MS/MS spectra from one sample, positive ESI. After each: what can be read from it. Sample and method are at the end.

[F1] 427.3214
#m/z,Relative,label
81.070,5,C6H9+
95.086,6,C7H11+
107.086,4,
109.101,9,C8H13+
123.117,4,C9H15+
135.117,9,
151.076,100,C9H11O2+
152.079,10,
153.128,3,
165.091,5,C10H13O2+
177.091,5,C11H13O2+
191.107,24,C12H15O2+
203.180,3,
205.123,10,C13H17O2+
Annotation: Ion formula C28H43O3+; adduct and structure open. Likely class: Prenol lipids. tR 5.7 min.
Structure candidates for C28H42O3 [M+H]+, most likely first: 0.13 13'-Hydroxy-gamma-tocotrienol, CC(=CCCC(C)=CCCC(C)=CCCC1(C)CCc2cc(O)c(C)c(C)c2O1)CO; 0.03 CC(=CCCC1(C)CCc2cc(O)c(C)c(C)c2O1)CCC=C(C)CCC(=O)C(C)C (in silico); 0.84 other

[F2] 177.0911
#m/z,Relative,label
58.066,9,
73.029,4,
88.022,4,
91.054,21,C7H7+ (loss of C4H6O2)
117.070,7,C9H9+ (loss of C2H4O2)
119.049,17,C8H7O+ (loss of C3H6O)
119.086,100,C9H11+ (loss of C2H2O2)
120.089,11,
129.070,8,C10H9+ (loss of CH4O2)
147.081,52,C10H11O+ (loss of CH2O)
148.084,6,
149.060,61,C9H9O2+ (loss of C2H4)
150.063,4,
177.091,69,C11H13O2+ (precursor)
Annotation: Ion formula C11H13O2+; adduct and structure open. Likely class: Benzodioxoles. tR 5.7 min.
Structure candidates for C11H14O3 [M+H-H2O]+, most likely first: 0.16 1-(6-methyl-1,3-benzodioxol-5-yl)propan-2-ol, Cc1cc2c(cc1CC(C)O)OCO2; 0.84 other

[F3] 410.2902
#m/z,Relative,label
69.070,26,C5H9+
81.070,26,C6H9+
95.086,32,C7H11+
102.055,36,C4H8NO2+
109.101,28,C8H13+
110.060,84,C6H8NO+
121.101,26,
130.050,31,C5H8NO3+
134.060,23,C8H8NO+
135.081,21,C9H11O+
151.076,92,C9H11O2+
180.066,100,C9H10NO3+
198.076,58,C9H12NO4+
410.291,98,C23H40NO5+ (precursor)
Annotation: Ion formula C23H40NO5+; adduct and structure open. tR 5.7 min.

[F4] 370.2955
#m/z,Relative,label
62.061,100,
67.055,22,C5H7+
71.086,18,C5H11+
76.076,54,
81.070,28,C6H9+
93.070,17,C7H9+
95.086,33,C7H11+
109.101,21,C8H13+
115.087,60,
121.101,19,
191.070,36,
263.257,20,
324.290,22,C20H38NO2+ (loss of CH2O2)
353.317,29,
Annotation: Ion formula C21H40NO4+; adduct and structure open. tR 5.7 min.

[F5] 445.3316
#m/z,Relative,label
81.070,6,C6H9+
95.086,7,C7H11+
109.101,13,C8H13+
121.101,5,
127.112,5,C8H15O+
135.117,9,
149.096,5,C10H13O+
151.076,100,C9H11O2+
152.079,9,
153.128,5,C10H17O+
165.091,5,C10H13O2+
177.091,7,C11H13O2+
191.107,35,C12H15O2+
205.123,21,C13H17O2+
Annotation: Ion formula C28H45O4+; adduct and structure open. tR 5.7 min.

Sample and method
Organism: Mus musculus
MS platform: Q Exactive
Study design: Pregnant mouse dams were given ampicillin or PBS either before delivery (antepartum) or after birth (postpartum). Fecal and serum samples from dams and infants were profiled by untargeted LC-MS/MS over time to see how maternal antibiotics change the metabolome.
Material: feces
Method: C18 positive mode DDA Q Exactive
Title: Maternal Infant Mouse Antibiotics
Keywords: antibiotics, milk
Repository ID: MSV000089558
